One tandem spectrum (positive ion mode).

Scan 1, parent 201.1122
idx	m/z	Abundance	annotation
1	81.070	16	C6H9+ loss of C4H8O4
2	83.049	23	C5H7O+ loss of C5H10O3
3	83.086	4	C6H11+ loss of C4H6O4
4	91.054	3
5	93.070	9	C7H9+ loss of C3H8O4
6	95.086	7	C7H11+ loss of C3H6O4
7	97.065	12	C6H9O+ loss of C4H8O3
8	99.081	5	C6H11O+ loss of C4H6O3
9	105.070	4
10	109.065	4
11	109.101	6	C8H13+ loss of C2H4O4
12	111.044	100	C6H7O2+ loss of C4H10O2
13	111.081	3
14	115.075	46	C6H11O2+ loss of C4H6O2
15	119.086	3
16	123.081	5	C8H11O+ loss of C2H6O3
17	123.117	48	C9H15+ loss of CH2O4
18	129.055	57	C6H9O3+ loss of C4H8O
19	131.086	4
20	133.101	5
21	137.060	3
22	141.092	5	C8H13O2+ loss of C2H4O2
23	143.070	17	C7H11O3+ loss of C3H6O
24	145.102	8
25	151.076	3
26	151.112	5
27	155.143	13
28	157.102	3
29	159.081	3
30	159.117	5
31	161.081	11	C7H13O4+ loss of C3H4
32	169.086	7	C9H13O3+ loss of CH4O
33	169.123	4
34	173.097	4
35	183.139	3
36	201.112	45	C10H17O4+ (precursor)
ID: Composition C10H17O4+; not identified further. Retention 8.2 min.

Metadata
Source given for the study: environmental samples
Mass spectrometer: Q Exactive
Sample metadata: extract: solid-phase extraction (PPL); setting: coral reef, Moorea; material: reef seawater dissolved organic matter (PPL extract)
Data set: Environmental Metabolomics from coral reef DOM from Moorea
